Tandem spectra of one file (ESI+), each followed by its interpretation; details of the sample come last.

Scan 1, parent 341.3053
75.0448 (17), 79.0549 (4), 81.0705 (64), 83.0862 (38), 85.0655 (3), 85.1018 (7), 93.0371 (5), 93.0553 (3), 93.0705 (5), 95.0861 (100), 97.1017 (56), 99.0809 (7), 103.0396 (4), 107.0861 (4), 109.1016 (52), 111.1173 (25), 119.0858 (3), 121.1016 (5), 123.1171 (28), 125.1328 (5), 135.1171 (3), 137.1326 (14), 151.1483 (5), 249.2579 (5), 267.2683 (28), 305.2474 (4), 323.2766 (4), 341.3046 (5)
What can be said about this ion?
The ion is C21H41O3+. Estimated probability 1.00. It comes off at 9.8 min.
Peak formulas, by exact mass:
m/z 75.0448 C3H7O2+
m/z 79.0549 C6H7+
m/z 81.0705 C6H9+
m/z 83.0862 C6H11+
m/z 85.1018 C6H13+
m/z 93.0705 C7H9+
m/z 95.0861 C7H11+
m/z 97.1017 C7H13+
m/z 99.0809 C6H11O+
m/z 107.0861 C8H11+
m/z 109.1016 C8H13+
m/z 111.1173 C8H15+
m/z 121.1016 C9H13+
m/z 123.1171 C9H15+
m/z 125.1328 C9H17+
m/z 137.1326 C10H17+
m/z 151.1483 C11H19+
m/z 249.2579 C18H33+
m/z 267.2683 C18H35O+
m/z 341.3046 C21H41O3+ (precursor)

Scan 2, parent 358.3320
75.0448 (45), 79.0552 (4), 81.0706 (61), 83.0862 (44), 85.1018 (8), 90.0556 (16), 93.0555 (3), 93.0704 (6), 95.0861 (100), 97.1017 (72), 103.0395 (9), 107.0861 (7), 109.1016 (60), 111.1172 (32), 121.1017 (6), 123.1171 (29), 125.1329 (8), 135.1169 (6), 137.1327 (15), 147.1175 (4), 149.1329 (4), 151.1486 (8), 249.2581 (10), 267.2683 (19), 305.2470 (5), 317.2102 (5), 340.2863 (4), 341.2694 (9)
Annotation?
The ion is C21H44NO3+. Estimated probability 0.99. It comes off at 9.8 min.
Peak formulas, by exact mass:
m/z 75.0448 C3H7O2+
m/z 79.0552 C6H7+
m/z 81.0706 C6H9+
m/z 83.0862 C6H11+
m/z 85.1018 C6H13+
m/z 93.0704 C7H9+
m/z 95.0861 C7H11+
m/z 97.1017 C7H13+
m/z 103.0395 C4H7O3+
m/z 107.0861 C8H11+
m/z 109.1016 C8H13+
m/z 111.1172 C8H15+
m/z 121.1017 C9H13+
m/z 123.1171 C9H15+
m/z 125.1329 C9H17+
m/z 135.1169 C10H15+
m/z 137.1327 C10H17+
m/z 149.1329 C11H17+
m/z 151.1486 C11H19+
m/z 249.2581 C18H33+
m/z 267.2683 C18H35O+

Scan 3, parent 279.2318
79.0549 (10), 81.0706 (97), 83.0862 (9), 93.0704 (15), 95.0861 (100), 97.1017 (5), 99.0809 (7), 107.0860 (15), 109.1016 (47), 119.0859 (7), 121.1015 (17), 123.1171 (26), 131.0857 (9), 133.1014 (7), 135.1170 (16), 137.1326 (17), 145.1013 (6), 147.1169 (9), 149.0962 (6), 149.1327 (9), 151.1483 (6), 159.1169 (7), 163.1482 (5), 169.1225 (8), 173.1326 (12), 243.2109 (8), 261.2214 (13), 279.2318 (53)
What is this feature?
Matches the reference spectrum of FA 18:3: C18H30O2, ion [M+H]+. (fatty acid). It comes off at 9.8 min.
Peak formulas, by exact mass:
m/z 79.0549 C6H7+
m/z 81.0706 C6H9+
m/z 83.0862 C6H11+
m/z 93.0704 C7H9+
m/z 95.0861 C7H11+
m/z 97.1017 C7H13+
m/z 107.0860 C8H11+
m/z 109.1016 C8H13+
m/z 119.0859 C9H11+
m/z 121.1015 C9H13+
m/z 123.1171 C9H15+
m/z 131.0857 C10H11+
m/z 133.1014 C10H13+
m/z 135.1170 C10H15+
m/z 137.1326 C10H17+
m/z 145.1013 C11H13+
m/z 147.1169 C11H15+
m/z 149.0962 C10H13O+
m/z 149.1327 C11H17+
m/z 151.1483 C11H19+
m/z 163.1482 C12H19+
m/z 243.2109 C18H27+
m/z 261.2214 C18H29O+
m/z 279.2318 C18H31O2+ (precursor)

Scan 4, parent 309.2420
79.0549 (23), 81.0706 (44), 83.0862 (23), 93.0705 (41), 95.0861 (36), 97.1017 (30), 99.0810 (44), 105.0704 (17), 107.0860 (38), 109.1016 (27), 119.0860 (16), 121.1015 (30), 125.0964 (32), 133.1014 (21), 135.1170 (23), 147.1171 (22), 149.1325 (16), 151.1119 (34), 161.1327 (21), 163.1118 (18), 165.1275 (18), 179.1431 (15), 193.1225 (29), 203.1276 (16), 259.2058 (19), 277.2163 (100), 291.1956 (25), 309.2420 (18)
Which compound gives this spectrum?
The ion is C19H33O3+. Likely class: Fatty Acyls. Estimated probability 1.00. It comes off at 9.8 min.
Peak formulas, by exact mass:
m/z 79.0549 C6H7+
m/z 81.0706 C6H9+
m/z 83.0862 C6H11+
m/z 93.0705 C7H9+
m/z 95.0861 C7H11+
m/z 97.1017 C7H13+
m/z 99.0810 C6H11O+
m/z 105.0704 C8H9+
m/z 107.0860 C8H11+
m/z 109.1016 C8H13+
m/z 119.0860 C9H11+
m/z 121.1015 C9H13+
m/z 125.0964 C8H13O+
m/z 133.1014 C10H13+
m/z 135.1170 C10H15+
m/z 147.1171 C11H15+
m/z 149.1325 C11H17+
m/z 151.1119 C10H15O+
m/z 161.1327 C12H17+
m/z 163.1118 C11H15O+
m/z 165.1275 C11H17O+
m/z 179.1431 C12H19O+
m/z 193.1225 C12H17O2+
m/z 259.2058 C18H27O+
m/z 277.2163 C18H29O2+
m/z 309.2420 C19H33O3+ (precursor)

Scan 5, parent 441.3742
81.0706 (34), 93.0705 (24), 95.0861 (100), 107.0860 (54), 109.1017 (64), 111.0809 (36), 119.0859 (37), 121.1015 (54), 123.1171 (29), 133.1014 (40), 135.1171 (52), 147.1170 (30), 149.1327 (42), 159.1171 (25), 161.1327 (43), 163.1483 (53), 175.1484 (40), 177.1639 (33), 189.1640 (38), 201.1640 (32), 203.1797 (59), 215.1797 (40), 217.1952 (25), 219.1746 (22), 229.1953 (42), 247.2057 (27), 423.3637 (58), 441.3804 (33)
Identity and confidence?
The ion is C30H49O2+. Likely class: Prenol lipids. Estimated probability 1.00. It comes off at 9.9 min.
Peak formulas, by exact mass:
m/z 81.0706 C6H9+
m/z 93.0705 C7H9+
m/z 95.0861 C7H11+
m/z 107.0860 C8H11+
m/z 109.1017 C8H13+
m/z 111.0809 C7H11O+
m/z 119.0859 C9H11+
m/z 121.1015 C9H13+
m/z 123.1171 C9H15+
m/z 133.1014 C10H13+
m/z 135.1171 C10H15+
m/z 147.1170 C11H15+
m/z 149.1327 C11H17+
m/z 159.1171 C12H15+
m/z 161.1327 C12H17+
m/z 163.1483 C12H19+
m/z 175.1484 C13H19+
m/z 177.1639 C13H21+
m/z 189.1640 C14H21+
m/z 201.1640 C15H21+
m/z 203.1797 C15H23+
m/z 215.1797 C16H23+
m/z 217.1952 C16H25+
m/z 219.1746 C15H23O+
m/z 229.1953 C17H25+
m/z 247.2057 C17H27O+
m/z 423.3637 C30H47O+

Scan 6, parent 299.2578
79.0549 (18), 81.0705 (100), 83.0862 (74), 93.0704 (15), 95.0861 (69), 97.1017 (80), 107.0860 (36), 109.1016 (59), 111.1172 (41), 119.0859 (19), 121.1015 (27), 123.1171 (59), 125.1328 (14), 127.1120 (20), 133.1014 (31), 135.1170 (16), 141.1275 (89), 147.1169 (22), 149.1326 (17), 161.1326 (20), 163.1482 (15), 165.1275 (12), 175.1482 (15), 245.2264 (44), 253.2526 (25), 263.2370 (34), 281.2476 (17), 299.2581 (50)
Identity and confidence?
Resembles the [M+H]+ spectrum of FA 18:2 (m/z 281.2475); the precursor differs by +H2O. Ion formula C18H35O3+. Probably water added: a hydrated form, or a less dehydrated ion of the same compound; the site is not known. Treat the relationship as a lead only. It comes off at 9.9 min.
Peak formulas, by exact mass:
m/z 81.0705 C6H9+
m/z 83.0862 C6H11+
m/z 93.0704 C7H9+
m/z 95.0861 C7H11+
m/z 97.1017 C7H13+
m/z 107.0860 C8H11+
m/z 109.1016 C8H13+
m/z 111.1172 C8H15+
m/z 119.0859 C9H11+
m/z 121.1015 C9H13+
m/z 123.1171 C9H15+
m/z 125.1328 C9H17+
m/z 127.1120 C8H15O+
m/z 133.1014 C10H13+
m/z 135.1170 C10H15+
m/z 141.1275 C9H17O+
m/z 147.1169 C11H15+
m/z 149.1326 C11H17+
m/z 161.1326 C12H17+
m/z 163.1482 C12H19+
m/z 245.2264 C18H29+
m/z 263.2370 C18H31O+
m/z 281.2476 C18H33O2+
m/z 299.2581 C18H35O3+ (precursor)

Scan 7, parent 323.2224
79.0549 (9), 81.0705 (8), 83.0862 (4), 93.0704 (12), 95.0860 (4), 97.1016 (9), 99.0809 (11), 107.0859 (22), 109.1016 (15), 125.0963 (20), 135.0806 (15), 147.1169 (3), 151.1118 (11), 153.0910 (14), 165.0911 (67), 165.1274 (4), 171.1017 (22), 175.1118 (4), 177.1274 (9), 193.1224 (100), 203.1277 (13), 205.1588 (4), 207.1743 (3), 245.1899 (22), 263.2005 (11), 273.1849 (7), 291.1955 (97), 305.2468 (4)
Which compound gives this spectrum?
Likely formula C19H30O4 ([M+H]+, ion C19H31O4+). Estimated probability 0.97. It comes off at 9.9 min.
Peak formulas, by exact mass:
m/z 79.0549 C6H7+
m/z 81.0705 C6H9+
m/z 83.0862 C6H11+
m/z 93.0704 C7H9+
m/z 95.0860 C7H11+
m/z 97.1016 C7H13+
m/z 99.0809 C6H11O+
m/z 107.0859 C8H11+
m/z 109.1016 C8H13+
m/z 125.0963 C8H13O+
m/z 135.0806 C9H11O+
m/z 151.1118 C10H15O+
m/z 153.0910 C9H13O2+
m/z 165.0911 C10H13O2+
m/z 171.1017 C9H15O3+
m/z 177.1274 C12H17O+
m/z 193.1224 C12H17O2+
m/z 203.1277 C10H19O4+
m/z 205.1588 C14H21O+
m/z 245.1899 C17H25O+
m/z 263.2005 C17H27O2+
m/z 273.1849 C18H25O2+
m/z 291.1955 C18H27O3+

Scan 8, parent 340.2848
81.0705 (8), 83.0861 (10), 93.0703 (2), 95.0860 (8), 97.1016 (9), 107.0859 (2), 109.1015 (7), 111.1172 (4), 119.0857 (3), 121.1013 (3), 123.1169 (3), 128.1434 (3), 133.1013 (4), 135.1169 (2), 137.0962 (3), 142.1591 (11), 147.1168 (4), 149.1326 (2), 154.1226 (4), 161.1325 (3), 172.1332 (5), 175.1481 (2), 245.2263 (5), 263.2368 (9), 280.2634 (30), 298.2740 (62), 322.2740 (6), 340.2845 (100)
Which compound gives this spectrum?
The ion is C20H38NO3+. Estimated probability 0.99. It comes off at 9.9 min.
Peak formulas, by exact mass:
m/z 81.0705 C6H9+
m/z 83.0861 C6H11+
m/z 95.0860 C7H11+
m/z 97.1016 C7H13+
m/z 109.1015 C8H13+
m/z 111.1172 C8H15+
m/z 119.0857 C9H11+
m/z 121.1013 C9H13+
m/z 123.1169 C9H15+
m/z 128.1434 C8H18N+
m/z 133.1013 C10H13+
m/z 137.0962 C9H13O+
m/z 142.1591 C9H20N+
m/z 147.1168 C11H15+
m/z 154.1226 C9H16NO+
m/z 161.1325 C12H17+
m/z 172.1332 C9H18NO2+
m/z 245.2263 C18H29+
m/z 263.2368 C18H31O+
m/z 280.2634 C18H34NO+
m/z 298.2740 C18H36NO2+
m/z 322.2740 C20H36NO2+
m/z 340.2845 C20H38NO3+ (precursor)

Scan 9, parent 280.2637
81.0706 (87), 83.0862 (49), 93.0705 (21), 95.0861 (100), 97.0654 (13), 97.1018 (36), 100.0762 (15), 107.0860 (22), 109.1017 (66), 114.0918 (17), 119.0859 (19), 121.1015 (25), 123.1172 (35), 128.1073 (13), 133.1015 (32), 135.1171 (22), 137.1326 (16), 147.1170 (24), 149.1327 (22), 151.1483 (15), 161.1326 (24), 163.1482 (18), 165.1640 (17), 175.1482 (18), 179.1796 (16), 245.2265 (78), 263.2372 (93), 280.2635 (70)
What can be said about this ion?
The ion is C18H34NO+. Likely class: Fatty Acyls. Estimated probability 0.99. It comes off at 10.0 min.
Peak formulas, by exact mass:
m/z 81.0706 C6H9+
m/z 83.0862 C6H11+
m/z 93.0705 C7H9+
m/z 95.0861 C7H11+
m/z 97.0654 C6H9O+
m/z 97.1018 C7H13+
m/z 100.0762 C5H10NO+
m/z 107.0860 C8H11+
m/z 109.1017 C8H13+
m/z 114.0918 C6H12NO+
m/z 119.0859 C9H11+
m/z 121.1015 C9H13+
m/z 123.1172 C9H15+
m/z 128.1073 C7H14NO+
m/z 133.1015 C10H13+
m/z 135.1171 C10H15+
m/z 137.1326 C10H17+
m/z 147.1170 C11H15+
m/z 149.1327 C11H17+
m/z 151.1483 C11H19+
m/z 163.1482 C12H19+
m/z 165.1640 C12H21+
m/z 179.1796 C13H23+
m/z 245.2265 C18H29+
m/z 263.2372 C18H31O+
m/z 280.2635 C18H34NO+ (precursor)

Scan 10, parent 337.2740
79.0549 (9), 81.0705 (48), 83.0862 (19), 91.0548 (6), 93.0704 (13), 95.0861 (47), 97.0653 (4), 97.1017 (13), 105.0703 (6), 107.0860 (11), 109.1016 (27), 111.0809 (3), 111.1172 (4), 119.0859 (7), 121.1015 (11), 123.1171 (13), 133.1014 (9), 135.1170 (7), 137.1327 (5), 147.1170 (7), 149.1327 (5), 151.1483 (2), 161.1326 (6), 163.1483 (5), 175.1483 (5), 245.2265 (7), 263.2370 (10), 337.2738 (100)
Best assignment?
The ion is C21H37O3+. Estimated probability 1.00. It comes off at 10.0 min.
Peak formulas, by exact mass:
m/z 79.0549 C6H7+
m/z 81.0705 C6H9+
m/z 83.0862 C6H11+
m/z 91.0548 C7H7+
m/z 93.0704 C7H9+
m/z 95.0861 C7H11+
m/z 97.0653 C6H9O+
m/z 97.1017 C7H13+
m/z 105.0703 C8H9+
m/z 107.0860 C8H11+
m/z 109.1016 C8H13+
m/z 111.0809 C7H11O+
m/z 111.1172 C8H15+
m/z 119.0859 C9H11+
m/z 121.1015 C9H13+
m/z 123.1171 C9H15+
m/z 133.1014 C10H13+
m/z 135.1170 C10H15+
m/z 137.1327 C10H17+
m/z 147.1170 C11H15+
m/z 149.1327 C11H17+
m/z 151.1483 C11H19+
m/z 161.1326 C12H17+
m/z 163.1483 C12H19+
m/z 175.1483 C13H19+
m/z 245.2265 C18H29+
m/z 263.2370 C18H31O+
m/z 337.2738 C21H37O3+ (precursor)

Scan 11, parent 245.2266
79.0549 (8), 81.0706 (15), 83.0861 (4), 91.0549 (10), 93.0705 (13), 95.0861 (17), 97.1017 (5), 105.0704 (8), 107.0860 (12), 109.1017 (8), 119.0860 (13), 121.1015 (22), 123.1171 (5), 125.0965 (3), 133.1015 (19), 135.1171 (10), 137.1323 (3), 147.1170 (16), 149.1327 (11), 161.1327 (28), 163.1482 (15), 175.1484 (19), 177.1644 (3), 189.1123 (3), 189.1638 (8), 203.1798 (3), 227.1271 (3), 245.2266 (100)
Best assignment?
The ion is C18H29+. Estimated probability 1.00. It comes off at 10.0 min.
Peak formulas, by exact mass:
m/z 79.0549 C6H7+
m/z 81.0706 C6H9+
m/z 83.0861 C6H11+
m/z 91.0549 C7H7+
m/z 93.0705 C7H9+
m/z 95.0861 C7H11+
m/z 97.1017 C7H13+
m/z 105.0704 C8H9+
m/z 107.0860 C8H11+
m/z 109.1017 C8H13+
m/z 119.0860 C9H11+
m/z 121.1015 C9H13+
m/z 123.1171 C9H15+
m/z 133.1015 C10H13+
m/z 135.1171 C10H15+
m/z 137.1323 C10H17+
m/z 147.1170 C11H15+
m/z 149.1327 C11H17+
m/z 161.1327 C12H17+
m/z 163.1482 C12H19+
m/z 175.1484 C13H19+
m/z 177.1644 C13H21+
m/z 189.1638 C14H21+
m/z 203.1798 C15H23+
m/z 245.2266 C18H29+ (precursor)

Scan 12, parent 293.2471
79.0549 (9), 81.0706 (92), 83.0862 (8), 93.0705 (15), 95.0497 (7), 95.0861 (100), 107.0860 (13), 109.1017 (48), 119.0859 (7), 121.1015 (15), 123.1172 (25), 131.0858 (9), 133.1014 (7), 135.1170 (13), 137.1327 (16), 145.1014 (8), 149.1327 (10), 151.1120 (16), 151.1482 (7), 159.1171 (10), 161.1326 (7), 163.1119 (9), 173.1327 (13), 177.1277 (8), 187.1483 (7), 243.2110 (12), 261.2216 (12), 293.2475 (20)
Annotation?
Likely formula C19H32O2 ([M+H]+, ion C19H33O2+). Likely class: Fatty Acyls. Estimated probability 0.93. It comes off at 10.0 min.
Peak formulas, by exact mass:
m/z 79.0549 C6H7+
m/z 81.0706 C6H9+
m/z 83.0862 C6H11+
m/z 93.0705 C7H9+
m/z 95.0497 C6H7O+
m/z 95.0861 C7H11+
m/z 107.0860 C8H11+
m/z 109.1017 C8H13+
m/z 119.0859 C9H11+
m/z 121.1015 C9H13+
m/z 123.1172 C9H15+
m/z 131.0858 C10H11+
m/z 133.1014 C10H13+
m/z 135.1170 C10H15+
m/z 137.1327 C10H17+
m/z 145.1014 C11H13+
m/z 149.1327 C11H17+
m/z 151.1120 C10H15O+
m/z 151.1482 C11H19+
m/z 159.1171 C12H15+
m/z 161.1326 C12H17+
m/z 163.1119 C11H15O+
m/z 177.1277 C12H17O+
m/z 243.2110 C18H27+
m/z 261.2216 C18H29O+
m/z 293.2475 C19H33O2+ (precursor)

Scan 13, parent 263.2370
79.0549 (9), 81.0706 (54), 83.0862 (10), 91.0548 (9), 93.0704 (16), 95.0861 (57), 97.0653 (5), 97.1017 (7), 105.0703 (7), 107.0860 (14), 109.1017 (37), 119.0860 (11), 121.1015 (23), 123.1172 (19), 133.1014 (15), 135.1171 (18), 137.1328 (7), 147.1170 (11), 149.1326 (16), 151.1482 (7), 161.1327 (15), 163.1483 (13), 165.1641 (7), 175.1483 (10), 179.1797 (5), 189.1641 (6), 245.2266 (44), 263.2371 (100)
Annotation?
The ion is C18H31O+. Likely class: Fatty Acyls. Possibly formed in the source. Estimated probability 1.00. It comes off at 10.1 min.
Peak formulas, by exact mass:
m/z 79.0549 C6H7+
m/z 81.0706 C6H9+
m/z 83.0862 C6H11+
m/z 91.0548 C7H7+
m/z 93.0704 C7H9+
m/z 95.0861 C7H11+
m/z 97.0653 C6H9O+
m/z 97.1017 C7H13+
m/z 105.0703 C8H9+
m/z 107.0860 C8H11+
m/z 109.1017 C8H13+
m/z 119.0860 C9H11+
m/z 121.1015 C9H13+
m/z 123.1172 C9H15+
m/z 133.1014 C10H13+
m/z 135.1171 C10H15+
m/z 137.1328 C10H17+
m/z 147.1170 C11H15+
m/z 149.1326 C11H17+
m/z 151.1482 C11H19+
m/z 161.1327 C12H17+
m/z 163.1483 C12H19+
m/z 165.1641 C12H21+
m/z 175.1483 C13H19+
m/z 179.1797 C13H23+
m/z 189.1641 C14H21+
m/z 245.2266 C18H29+
m/z 263.2371 C18H31O+ (precursor)

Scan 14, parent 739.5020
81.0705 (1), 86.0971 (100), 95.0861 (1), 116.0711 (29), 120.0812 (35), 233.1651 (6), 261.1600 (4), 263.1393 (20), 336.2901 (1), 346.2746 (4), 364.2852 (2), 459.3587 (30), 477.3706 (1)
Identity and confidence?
Likely formula C42H66N4O7 ([M+H]+, ion C42H67N4O7+). Estimated probability 0.92. It comes off at 10.1 min.
Possible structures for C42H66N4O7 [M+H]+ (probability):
18% CCCCCC=CCC=CCCCCCCCC(=O)NC(C(=O)NC(C(=O)NC(Cc1ccccc1)C(=O)N1CCCC1C(=O)O)C(C)CC)C(C)O (in silico)
82% something else
Peak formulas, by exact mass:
m/z 86.0971 C5H12N+
m/z 116.0711 C5H10NO2+
m/z 120.0812 C8H10N+
m/z 233.1651 C14H21N2O+
m/z 263.1393 C14H19N2O3+
m/z 346.2746 C22H36NO2+
m/z 459.3587 C28H47N2O3+

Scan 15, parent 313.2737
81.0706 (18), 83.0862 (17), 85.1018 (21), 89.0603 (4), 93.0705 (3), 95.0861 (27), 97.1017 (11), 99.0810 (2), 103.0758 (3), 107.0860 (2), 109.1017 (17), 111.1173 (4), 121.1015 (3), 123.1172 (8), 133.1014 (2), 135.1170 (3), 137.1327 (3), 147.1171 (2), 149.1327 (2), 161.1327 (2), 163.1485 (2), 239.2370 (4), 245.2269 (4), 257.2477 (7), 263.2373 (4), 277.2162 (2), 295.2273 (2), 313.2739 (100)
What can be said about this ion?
The ion is C19H37O3+. Estimated probability 1.00. It comes off at 10.2 min.
Peak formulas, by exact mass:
m/z 81.0706 C6H9+
m/z 83.0862 C6H11+
m/z 85.1018 C6H13+
m/z 93.0705 C7H9+
m/z 95.0861 C7H11+
m/z 97.1017 C7H13+
m/z 99.0810 C6H11O+
m/z 103.0758 C5H11O2+
m/z 107.0860 C8H11+
m/z 109.1017 C8H13+
m/z 111.1173 C8H15+
m/z 121.1015 C9H13+
m/z 123.1172 C9H15+
m/z 133.1014 C10H13+
m/z 135.1170 C10H15+
m/z 137.1327 C10H17+
m/z 147.1171 C11H15+
m/z 149.1327 C11H17+
m/z 161.1327 C12H17+
m/z 163.1485 C12H19+
m/z 239.2370 C16H31O+
m/z 245.2269 C18H29+
m/z 257.2477 C16H33O2+
m/z 263.2373 C18H31O+
m/z 313.2739 C19H37O3+ (precursor)

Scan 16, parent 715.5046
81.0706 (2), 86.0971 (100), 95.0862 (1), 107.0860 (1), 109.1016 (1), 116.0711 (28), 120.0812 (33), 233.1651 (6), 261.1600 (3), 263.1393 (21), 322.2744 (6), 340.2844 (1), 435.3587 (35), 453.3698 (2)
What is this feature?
Likely formula C40H66N4O7 ([M+H]+, ion C40H67N4O7+). Likely class: Polypeptides. Estimated probability 0.94. It comes off at 10.3 min.
Peak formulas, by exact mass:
m/z 86.0971 C5H12N+
m/z 116.0711 C5H10NO2+
m/z 120.0812 C8H10N+
m/z 233.1651 C14H21N2O+
m/z 263.1393 C14H19N2O3+
m/z 322.2744 C20H36NO2+
m/z 435.3587 C26H47N2O3+

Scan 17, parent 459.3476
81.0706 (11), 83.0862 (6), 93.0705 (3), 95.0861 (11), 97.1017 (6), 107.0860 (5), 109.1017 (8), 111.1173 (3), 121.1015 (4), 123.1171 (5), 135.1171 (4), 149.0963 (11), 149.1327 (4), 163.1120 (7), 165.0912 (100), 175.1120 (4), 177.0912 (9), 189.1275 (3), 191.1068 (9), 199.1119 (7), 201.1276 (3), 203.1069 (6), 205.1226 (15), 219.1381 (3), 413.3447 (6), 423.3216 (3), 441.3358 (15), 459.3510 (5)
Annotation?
The ion is C29H47O4+. Estimated probability 1.00. It comes off at 10.3 min.
Peak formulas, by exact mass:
m/z 81.0706 C6H9+
m/z 83.0862 C6H11+
m/z 95.0861 C7H11+
m/z 97.1017 C7H13+
m/z 107.0860 C8H11+
m/z 109.1017 C8H13+
m/z 121.1015 C9H13+
m/z 123.1171 C9H15+
m/z 149.0963 C10H13O+
m/z 149.1327 C11H17+
m/z 163.1120 C11H15O+
m/z 165.0912 C10H13O2+
m/z 175.1120 C12H15O+
m/z 177.0912 C11H13O2+
m/z 191.1068 C12H15O2+
m/z 199.1119 C14H15O+
m/z 203.1069 C13H15O2+
m/z 205.1226 C13H17O2+
m/z 441.3358 C29H45O3+
m/z 459.3510 C29H47O4+ (precursor)

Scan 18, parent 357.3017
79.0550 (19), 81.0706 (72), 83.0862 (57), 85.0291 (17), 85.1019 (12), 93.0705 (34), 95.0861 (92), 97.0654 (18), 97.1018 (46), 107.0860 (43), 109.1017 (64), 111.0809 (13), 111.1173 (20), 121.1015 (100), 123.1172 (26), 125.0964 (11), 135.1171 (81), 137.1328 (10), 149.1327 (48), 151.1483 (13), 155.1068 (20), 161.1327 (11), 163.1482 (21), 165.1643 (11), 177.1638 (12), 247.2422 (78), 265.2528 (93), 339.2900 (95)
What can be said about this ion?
C21H40O4, seen as [M+H]+: MG 18:1. Double-bond position and branching are not determined. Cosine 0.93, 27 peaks. It comes off at 10.3 min.
Peak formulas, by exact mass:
m/z 81.0706 C6H9+
m/z 83.0862 C6H11+
m/z 85.1019 C6H13+
m/z 93.0705 C7H9+
m/z 95.0861 C7H11+
m/z 97.0654 C6H9O+
m/z 97.1018 C7H13+
m/z 107.0860 C8H11+
m/z 109.1017 C8H13+
m/z 111.0809 C7H11O+
m/z 111.1173 C8H15+
m/z 121.1015 C9H13+
m/z 123.1172 C9H15+
m/z 125.0964 C8H13O+
m/z 135.1171 C10H15+
m/z 137.1328 C10H17+
m/z 149.1327 C11H17+
m/z 151.1483 C11H19+
m/z 163.1482 C12H19+
m/z 165.1643 C12H21+
m/z 177.1638 C13H21+
m/z 247.2422 C18H31+
m/z 265.2528 C18H33O+
m/z 339.2900 C21H39O3+

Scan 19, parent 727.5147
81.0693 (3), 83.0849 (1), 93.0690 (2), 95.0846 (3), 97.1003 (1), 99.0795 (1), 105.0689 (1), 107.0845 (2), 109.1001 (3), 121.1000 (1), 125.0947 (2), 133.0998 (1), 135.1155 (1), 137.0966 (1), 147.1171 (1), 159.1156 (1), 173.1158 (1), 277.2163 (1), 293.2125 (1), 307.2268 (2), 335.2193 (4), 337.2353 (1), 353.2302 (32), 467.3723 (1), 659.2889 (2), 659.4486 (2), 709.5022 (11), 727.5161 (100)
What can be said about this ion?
No confident match or formula. It comes off at 10.3 min.

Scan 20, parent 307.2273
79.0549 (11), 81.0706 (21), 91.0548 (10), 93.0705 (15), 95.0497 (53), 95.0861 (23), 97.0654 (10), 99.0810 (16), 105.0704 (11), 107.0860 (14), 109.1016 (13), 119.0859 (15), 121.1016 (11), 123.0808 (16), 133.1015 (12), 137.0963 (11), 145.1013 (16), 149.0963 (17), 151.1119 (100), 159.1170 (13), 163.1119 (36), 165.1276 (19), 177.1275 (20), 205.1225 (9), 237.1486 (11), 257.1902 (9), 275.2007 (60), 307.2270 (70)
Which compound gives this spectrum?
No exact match. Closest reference: FA 18:3;O2 ([M+H-H2O]+ 293.2111), shifted by +14.0157 (+CH2). That gives C19H31O3+. Probably one more CH2 (methylated form or homolog); the site is not known. The link is tentative. It comes off at 10.3 min.
Peak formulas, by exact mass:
m/z 79.0549 C6H7+
m/z 81.0706 C6H9+
m/z 91.0548 C7H7+
m/z 93.0705 C7H9+
m/z 95.0497 C6H7O+
m/z 95.0861 C7H11+
m/z 97.0654 C6H9O+
m/z 99.0810 C6H11O+
m/z 105.0704 C8H9+
m/z 107.0860 C8H11+
m/z 109.1016 C8H13+
m/z 119.0859 C9H11+
m/z 121.1016 C9H13+
m/z 123.0808 C8H11O+
m/z 133.1015 C10H13+
m/z 137.0963 C9H13O+
m/z 145.1013 C11H13+
m/z 149.0963 C10H13O+
m/z 151.1119 C10H15O+
m/z 159.1170 C12H15+
m/z 163.1119 C11H15O+
m/z 165.1276 C11H17O+
m/z 177.1275 C12H17O+
m/z 205.1225 C13H17O2+
m/z 237.1486 C14H21O3+
m/z 275.2007 C18H27O2+
m/z 307.2270 C19H31O3+ (precursor)

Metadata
Organism: Mus musculus
Mass spectrometer: Q Exactive
Preparation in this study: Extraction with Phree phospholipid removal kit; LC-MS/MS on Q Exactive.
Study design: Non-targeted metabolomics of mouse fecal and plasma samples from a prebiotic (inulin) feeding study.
Sample metadata: treatment: inulin prebiotic; extract: Phree phospholipid removal kit
Title: Plasma and Fecal Samples
Keywords: metabolomics, plasma
Repository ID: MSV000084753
